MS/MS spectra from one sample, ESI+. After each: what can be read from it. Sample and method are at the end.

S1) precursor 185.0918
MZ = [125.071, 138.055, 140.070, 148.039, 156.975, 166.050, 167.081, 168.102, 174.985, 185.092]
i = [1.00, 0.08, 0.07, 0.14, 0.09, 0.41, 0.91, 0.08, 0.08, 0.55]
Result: The ion is C8H13N2O3+. (p = 1.00). Retention time: 0.4 min.
Peak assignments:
125.071: C6H9N2O+ loss of C2H4O2
138.055: C7H8NO2+ loss of CH5NO
140.070: C7H10NO2+ loss of CH3NO
167.081: C8H11N2O2+ loss of H2O
185.092: precursor

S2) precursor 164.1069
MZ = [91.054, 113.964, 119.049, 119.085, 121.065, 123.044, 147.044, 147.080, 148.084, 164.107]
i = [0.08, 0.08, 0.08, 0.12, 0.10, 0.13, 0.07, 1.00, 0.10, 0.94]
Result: The ion is C10H14NO+. (p = 0.99). Retention time: 0.4 min.
Peak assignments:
91.054: C7H7+ loss of C3H7NO
119.049: C8H7O+ loss of C2H7N
119.085: C9H11+ loss of CH3NO
121.065: C8H9O+ loss of C2H5N
147.080: C10H11O+ loss of NH3
164.107: precursor

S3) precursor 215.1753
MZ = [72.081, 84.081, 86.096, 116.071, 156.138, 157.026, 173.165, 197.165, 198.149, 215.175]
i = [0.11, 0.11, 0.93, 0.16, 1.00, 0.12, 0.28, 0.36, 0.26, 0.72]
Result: The ion is C11H23N2O2+. (p = 1.00). Retention time: 0.5 min.
Peak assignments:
72.081: C4H10N+ loss of C7H13NO2
84.081: C5H10N+ loss of C6H13NO2
86.096: C5H12N+ loss of C6H11NO2
116.071: C5H10NO2+ loss of C6H13N
156.138: C9H18NO+ loss of C2H5NO
173.165: C9H21N2O+ loss of C2H2O
197.165: C11H21N2O+ loss of H2O
198.149: C11H20NO2+ loss of NH3
215.175: precursor

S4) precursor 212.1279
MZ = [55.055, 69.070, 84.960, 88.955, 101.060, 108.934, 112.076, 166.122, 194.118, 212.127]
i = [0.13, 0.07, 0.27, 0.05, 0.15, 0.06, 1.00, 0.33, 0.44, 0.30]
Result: The ion is C11H18NO3+. (p = 1.00). Retention time: 2.2 min.
Peak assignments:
55.055: C4H7+ loss of C7H11NO3
69.070: C5H9+ loss of C6H9NO3
101.060: C5H9O2+ loss of C6H9NO
112.076: C6H10NO+ loss of C5H8O2
166.122: C10H16NO+ loss of CH2O2
194.118: C11H16NO2+ loss of H2O
212.127: precursor

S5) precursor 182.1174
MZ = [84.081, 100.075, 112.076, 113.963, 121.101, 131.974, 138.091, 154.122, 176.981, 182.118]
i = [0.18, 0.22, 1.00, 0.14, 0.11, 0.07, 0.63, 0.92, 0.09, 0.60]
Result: The ion is C10H16NO2+. (p = 1.00). Retention time: 2.5 min.
Possible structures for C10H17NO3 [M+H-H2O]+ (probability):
5-(2-oxopiperidin-1-yl)pentanoic acid, O=C(O)CCCCN1CCCCC1=O: 44%
none of these: 56%
Peak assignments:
84.081: C5H10N+ loss of C5H6O2
100.075: C5H10NO+ loss of C5H6O
112.076: C6H10NO+ loss of C4H6O
121.101: C9H13+ loss of CH3NO2
138.091: C8H12NO+ loss of C2H4O
154.122: C9H16NO+ loss of CO
182.118: precursor

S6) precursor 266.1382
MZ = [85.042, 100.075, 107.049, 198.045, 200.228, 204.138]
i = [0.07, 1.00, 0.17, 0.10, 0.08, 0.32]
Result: The ion is C14H20NO4+. (p = 0.98). Retention time: 2.5 min.
Peak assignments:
100.075: C5H10NO+ loss of C9H10O3
107.049: C7H7O+ loss of C7H13NO3
204.138: C13H18NO+ loss of CH2O3

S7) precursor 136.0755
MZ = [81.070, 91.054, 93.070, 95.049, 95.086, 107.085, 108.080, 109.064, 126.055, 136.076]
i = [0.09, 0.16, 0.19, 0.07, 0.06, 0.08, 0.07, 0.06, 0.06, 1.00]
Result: The ion is C8H10NO+. (p = 1.00). Retention time: 2.8 min.
Peak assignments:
81.070: C6H9+ loss of C2HNO
91.054: C7H7+ loss of CH3NO
93.070: C7H9+ loss of HNCO
95.049: C6H7O+ loss of C2H3N
108.080: C7H10N+ loss of CO
109.064: C7H9O+ loss of HCN
136.076: precursor

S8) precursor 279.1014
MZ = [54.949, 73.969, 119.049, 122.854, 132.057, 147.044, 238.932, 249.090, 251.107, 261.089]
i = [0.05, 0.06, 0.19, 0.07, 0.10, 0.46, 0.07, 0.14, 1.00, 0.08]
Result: The ion is C18H15O3+. (p = 1.00). Retention time: 2.9 min.
Peak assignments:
119.049: C8H7O+ loss of C10H8O2
147.044: C9H7O2+ loss of C9H8O
249.090: C17H13O2+ loss of CH2O
251.107: C17H15O2+ loss of CO

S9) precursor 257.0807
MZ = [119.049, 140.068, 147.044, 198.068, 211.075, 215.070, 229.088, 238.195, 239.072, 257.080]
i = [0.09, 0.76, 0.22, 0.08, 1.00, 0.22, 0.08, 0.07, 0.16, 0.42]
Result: The ion is C15H13O4+. (p = 1.00). Retention time: 2.9 min.
Peak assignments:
119.049: C8H7O+ loss of C7H6O3
147.044: C9H7O2+ loss of C6H6O2
211.075: C14H11O2+ loss of CH2O2
215.070: C13H11O3+ loss of C2H2O
257.080: precursor

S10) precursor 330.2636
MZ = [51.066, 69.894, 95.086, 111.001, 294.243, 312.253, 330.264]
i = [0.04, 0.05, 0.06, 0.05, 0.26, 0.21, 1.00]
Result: Ion C18H36NO4+, likely [M+H]+ of C18H35NO4; structure open. (p = 0.90). Retention time: 3.0 min.
Peak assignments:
95.086: C7H11+
294.243: C18H32NO2+ loss of 2 H2O
312.253: C18H34NO3+ loss of H2O
330.264: precursor

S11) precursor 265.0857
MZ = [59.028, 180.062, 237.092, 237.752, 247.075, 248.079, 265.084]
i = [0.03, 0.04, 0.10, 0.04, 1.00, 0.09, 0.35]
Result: Ion C17H13O3+, likely [M+H]+ of C17H12O3; structure open. (p = 0.95). Retention time: 3.1 min.
Peak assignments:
237.092: C16H13O2+ loss of CO
247.075: C17H11O2+ loss of H2O
265.084: precursor

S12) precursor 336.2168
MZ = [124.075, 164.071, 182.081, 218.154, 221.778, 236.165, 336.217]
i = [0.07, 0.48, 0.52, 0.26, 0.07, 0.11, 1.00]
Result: The ion is C19H30NO4+. (p = 0.95). Retention time: 3.3 min.
Peak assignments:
124.075: C7H10NO+
164.071: C9H10NO2+ loss of C10H20O2
182.081: C9H12NO3+ loss of C10H18O
218.154: C14H20NO+ loss of C5H10O3
236.165: C14H22NO2+ loss of C5H8O2
336.217: precursor

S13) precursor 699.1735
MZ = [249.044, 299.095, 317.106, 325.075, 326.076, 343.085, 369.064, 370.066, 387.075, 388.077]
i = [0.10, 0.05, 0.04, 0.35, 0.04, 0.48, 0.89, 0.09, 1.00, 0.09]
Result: Not annotated. Retention time: 3.4 min.

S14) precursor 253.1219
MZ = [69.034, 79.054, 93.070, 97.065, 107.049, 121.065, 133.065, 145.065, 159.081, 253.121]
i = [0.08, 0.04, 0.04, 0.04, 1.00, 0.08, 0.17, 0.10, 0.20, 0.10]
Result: The ion is C17H17O2+. (p = 1.00). Retention time: 3.4 min.
Peak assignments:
69.034: C4H5O+ loss of C13H12O
79.054: C6H7+ loss of C11H10O2
93.070: C7H9+ loss of C10H8O2
97.065: C6H9O+ loss of C11H8O
107.049: C7H7O+ loss of C10H10O
121.065: C8H9O+ loss of C9H8O
133.065: C9H9O+ loss of C8H8O
145.065: C10H9O+ loss of C7H8O
159.081: C11H11O+ loss of C6H6O
253.121: precursor

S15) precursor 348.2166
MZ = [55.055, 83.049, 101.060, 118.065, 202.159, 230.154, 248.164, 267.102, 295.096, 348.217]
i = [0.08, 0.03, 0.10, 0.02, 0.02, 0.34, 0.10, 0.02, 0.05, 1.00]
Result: Ion formula probably C20H30NO4+. (p = 0.89). Retention time: 3.5 min.
Peak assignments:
55.055: C4H7+
83.049: C5H7O+
101.060: C5H9O2+
118.065: C8H8N+
202.159: C14H20N+ loss of C6H10O4
230.154: C15H20NO+ loss of C5H10O3
248.164: C15H22NO2+ loss of C5H8O2
348.217: precursor

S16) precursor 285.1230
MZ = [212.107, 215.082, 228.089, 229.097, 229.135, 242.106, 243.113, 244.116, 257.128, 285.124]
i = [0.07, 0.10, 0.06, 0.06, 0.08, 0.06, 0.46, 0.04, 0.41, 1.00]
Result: The ion is C16H17N2O3+. (p = 0.99). Retention time: 3.6 min.
Possible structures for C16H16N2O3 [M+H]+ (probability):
CCCc1cc(=O)[nH]c2c1C(=O)C1=C(NC=CC1C)C2=O: 6%
CCC1=C(C)C(=O)n2c1cc1c(C)c(C=O)c(C)n1c2=O: 4%
none of these: 90%
Peak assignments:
212.107: C14H14NO+ loss of C2H3NO2
215.082: C12H11N2O2+ loss of C4H6O
228.089: C13H12N2O2+•
229.097: C13H13N2O2+ loss of C3H4O
243.113: C14H15N2O2+ loss of C2H2O
257.128: C15H17N2O2+ loss of CO
285.124: precursor

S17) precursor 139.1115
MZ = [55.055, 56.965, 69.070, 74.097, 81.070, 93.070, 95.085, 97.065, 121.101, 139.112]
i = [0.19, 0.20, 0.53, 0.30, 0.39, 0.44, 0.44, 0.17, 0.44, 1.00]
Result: The ion is C9H15O+. (p = 1.00). Retention time: 3.7 min.
Peak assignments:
55.055: C4H7+ loss of C5H8O
69.070: C5H9+ loss of C4H6O
81.070: C6H9+ loss of C3H6O
93.070: C7H9+ loss of C2H6O
95.085: C7H11+ loss of C2H4O
97.065: C6H9O+ loss of C3H6
121.101: C9H13+ loss of H2O
139.112: precursor

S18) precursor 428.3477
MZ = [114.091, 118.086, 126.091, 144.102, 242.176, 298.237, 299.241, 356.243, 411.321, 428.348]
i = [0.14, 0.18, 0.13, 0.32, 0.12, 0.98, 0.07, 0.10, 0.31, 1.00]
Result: Ion formula probably C23H46N3O4+. (p = 0.82). Retention time: 4.0 min.
Possible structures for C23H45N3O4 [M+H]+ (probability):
CC(=O)NCCCCNCCCNC(=O)CCCCCCCCCCCCC(=O)O (in silico): 18%
none of these: 82%
Peak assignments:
114.091: C6H12NO+
118.086: C5H12NO2+
126.091: C7H12NO+
144.102: C7H14NO2+
242.176: C13H24NO3+ loss of C10H22N2O
298.237: C17H32NO3+ loss of C6H14N2O
411.321: C23H43N2O4+ loss of NH3
428.348: precursor

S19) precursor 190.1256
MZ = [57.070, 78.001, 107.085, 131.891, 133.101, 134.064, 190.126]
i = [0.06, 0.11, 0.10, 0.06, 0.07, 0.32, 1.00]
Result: Ion C9H20NOS+, likely [M+H]+ of C9H19NOS; structure open. (p = 0.90). Retention time: 4.0 min.
Peak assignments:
57.070: C4H9+ loss of C5H11NOS
78.001: CH4NOS+ loss of C8H16
107.085: C8H11+ loss of CH9NOS
134.064: C5H12NOS+ loss of C4H8
190.126: precursor

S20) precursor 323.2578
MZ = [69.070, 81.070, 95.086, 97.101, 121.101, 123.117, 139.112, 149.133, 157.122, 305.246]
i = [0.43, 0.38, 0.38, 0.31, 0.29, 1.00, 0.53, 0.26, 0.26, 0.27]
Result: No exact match. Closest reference: FA 18:1 ([M+H-H2O]+ 265.2526), shifted by +58.0055 (+C2H2O2). That gives C20H35O3+. The formula is firmer than the structure. Retention time: 4.4 min.
Peak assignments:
69.070: C5H9+
81.070: C6H9+
95.086: C7H11+
97.101: C7H13+
121.101: C9H13+
123.117: C9H15+
139.112: C9H15O+ loss of C11H20O2
149.133: C11H17+ loss of C9H18O3

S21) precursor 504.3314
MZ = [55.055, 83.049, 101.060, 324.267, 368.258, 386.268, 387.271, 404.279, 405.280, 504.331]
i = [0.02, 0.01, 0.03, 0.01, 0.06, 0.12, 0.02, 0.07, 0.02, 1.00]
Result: Ion formula probably C29H46NO6+. (p = 0.89). Retention time: 4.5 min.
Peak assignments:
55.055: C4H7+
83.049: C5H7O+
101.060: C5H9O2+
368.258: C24H34NO2+ loss of C5H12O4
386.268: C24H36NO3+ loss of C5H10O3
404.279: C24H38NO4+ loss of C5H8O2
504.331: precursor

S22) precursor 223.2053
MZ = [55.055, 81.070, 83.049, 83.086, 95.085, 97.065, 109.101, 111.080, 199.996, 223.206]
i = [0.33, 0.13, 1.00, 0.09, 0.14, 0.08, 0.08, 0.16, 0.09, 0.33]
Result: The ion is C15H27O+. (p = 1.00). Retention time: 5.2 min.
Peak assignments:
55.055: C4H7+ loss of C11H20O
81.070: C6H9+ loss of C9H18O
83.049: C5H7O+ loss of C10H20
83.086: C6H11+ loss of C9H16O
95.085: C7H11+ loss of C8H16O
97.065: C6H9O+ loss of C9H18
109.101: C8H13+ loss of C7H14O
111.080: C7H11O+ loss of C8H16
223.206: precursor

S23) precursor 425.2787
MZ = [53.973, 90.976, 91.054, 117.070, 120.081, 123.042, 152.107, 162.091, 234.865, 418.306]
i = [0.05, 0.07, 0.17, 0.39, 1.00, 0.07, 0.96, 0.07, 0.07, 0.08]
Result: Ion C26H37N2O3+, likely [M+H]+ of C26H36N2O3; structure open. Class: Carboxylic acids and derivatives. (p = 0.98). Retention time: 5.9 min.
Possible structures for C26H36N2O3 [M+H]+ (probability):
CCCCCCCC(=O)NC(Cc1ccccc1)C(=O)NC(CO)Cc1ccccc1 (in silico): 20%
none of these: 80%
Peak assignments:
91.054: C7H7+
117.070: C9H9+
120.081: C8H10N+
152.107: C9H14NO+
162.091: C10H12NO+

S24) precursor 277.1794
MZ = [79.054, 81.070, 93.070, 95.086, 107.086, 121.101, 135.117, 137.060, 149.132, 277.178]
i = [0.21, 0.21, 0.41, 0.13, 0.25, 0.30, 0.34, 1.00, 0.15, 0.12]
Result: The ion is C17H25O3+. (p = 1.00). Retention time: 5.9 min.
Peak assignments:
79.054: C6H7+ loss of C11H18O3
81.070: C6H9+ loss of C11H16O3
93.070: C7H9+ loss of C10H16O3
95.086: C7H11+ loss of C10H14O3
107.086: C8H11+ loss of C9H14O3
121.101: C9H13+ loss of C8H12O3
135.117: C10H15+ loss of C7H10O3
137.060: C8H9O2+ loss of C9H16O
149.132: C11H17+ loss of C6H8O3
277.178: precursor

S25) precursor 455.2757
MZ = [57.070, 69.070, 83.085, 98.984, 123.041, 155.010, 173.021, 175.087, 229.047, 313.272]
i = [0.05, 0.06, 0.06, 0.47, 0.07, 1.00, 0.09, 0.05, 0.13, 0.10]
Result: Ion C21H44O8P+, likely [M+H]+ of C21H43O8P; structure open. Class: Glycerophospholipids. (p = 0.96). Retention time: 6.2 min.
Peak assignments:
57.070: C4H9+
69.070: C5H9+
83.085: C6H11+
98.984: H4O4P+
155.010: C3H8O5P+
173.021: C3H10O6P+
229.047: C6H14O7P+

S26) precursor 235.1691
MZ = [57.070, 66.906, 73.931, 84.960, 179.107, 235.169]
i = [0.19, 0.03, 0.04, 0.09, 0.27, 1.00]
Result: Ion C15H23O2+, likely [M+H]+ of C15H22O2; structure open. (p = 0.93). Retention time: 6.2 min.
Possible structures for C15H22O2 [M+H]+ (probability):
3,5-Ditert-butyl-4-hydroxybenzaldehyde, CC(C)(C)c1cc(C=O)cc(C(C)(C)C)c1O: 30%
3,5-Di-tert-butylsalicylaldehyde, CC(C)(C)c1cc(C=O)c(O)c(C(C)(C)C)c1: 7%
none of these: 63%
Peak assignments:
57.070: C4H9+ loss of C11H14O2
179.107: C11H15O2+ loss of C4H8
235.169: precursor

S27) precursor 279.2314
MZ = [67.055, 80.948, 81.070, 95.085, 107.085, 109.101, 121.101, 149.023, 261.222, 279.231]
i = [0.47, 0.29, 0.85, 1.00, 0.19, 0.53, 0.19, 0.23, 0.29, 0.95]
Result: The ion is C18H31O2+. Class: Fatty Acyls. (p = 1.00). Retention time: 6.7 min.
Peak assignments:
67.055: C5H7+
81.070: C6H9+ loss of C12H22O2
95.085: C7H11+ loss of C11H20O2
107.085: C8H11+ loss of C10H20O2
109.101: C8H13+ loss of C10H18O2
121.101: C9H13+ loss of C9H18O2
261.222: C18H29O+ loss of H2O
279.231: precursor

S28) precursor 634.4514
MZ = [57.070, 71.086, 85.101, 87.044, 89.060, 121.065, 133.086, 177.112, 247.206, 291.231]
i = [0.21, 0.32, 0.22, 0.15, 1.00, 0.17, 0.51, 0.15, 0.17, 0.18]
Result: Level 3: C33H60O10 | [M+NH4]+ | Nonoxynol-9 or isomer | C(CCCCCCCC)c1ccc(OCCOCCOCCOCCOCCOCCOCCOCCOCCO)cc1. Belongs to Benzenoids / Phenol ethers. Retention time: 6.8 min.
Peak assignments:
57.070: C4H9+
71.086: C5H11+
85.101: C6H13+
87.044: C4H7O2+
89.060: C4H9O2+
121.065: C8H9O+
133.086: C6H13O3+
177.112: C8H17O4+
247.206: C17H27O+
291.231: C19H31O2+

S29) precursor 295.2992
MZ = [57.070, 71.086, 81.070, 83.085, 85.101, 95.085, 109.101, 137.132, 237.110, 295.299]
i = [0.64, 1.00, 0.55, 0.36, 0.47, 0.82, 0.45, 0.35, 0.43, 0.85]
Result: The ion is C20H39O+. (p = 1.00). Retention time: 7.1 min.
Peak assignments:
57.070: C4H9+
71.086: C5H11+
81.070: C6H9+
83.085: C6H11+
85.101: C6H13+
95.085: C7H11+
109.101: C8H13+ loss of C12H26O
137.132: C10H17+ loss of C10H22O
295.299: precursor

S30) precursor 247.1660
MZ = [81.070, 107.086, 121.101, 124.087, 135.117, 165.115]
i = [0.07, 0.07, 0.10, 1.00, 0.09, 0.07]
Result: The ion is C12H19N6+. (p = 0.98). Retention time: 7.9 min.
Peak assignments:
81.070: C6H9+ loss of C6H10N6
107.086: C8H11+ loss of C4H8N6
124.087: C6H10N3+ loss of C6H9N3

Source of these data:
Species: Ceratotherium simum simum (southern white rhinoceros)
Mass spectrometer: Q Exactive
Study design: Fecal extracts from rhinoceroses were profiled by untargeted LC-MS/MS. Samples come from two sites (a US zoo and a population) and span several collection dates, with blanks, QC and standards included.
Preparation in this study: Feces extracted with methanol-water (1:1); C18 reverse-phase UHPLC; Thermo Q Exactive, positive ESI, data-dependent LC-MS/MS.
Extract: methanol-water (1:1)
Latitude and longitude as deposited: 32.88 N, 117.23 W
Sex: female
Method: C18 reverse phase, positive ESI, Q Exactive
Health: healthy
Setting: zoo
Material: feces
Title: SD Zoo - Rhino fecal samples 2019
Tags: Rhino, fecal
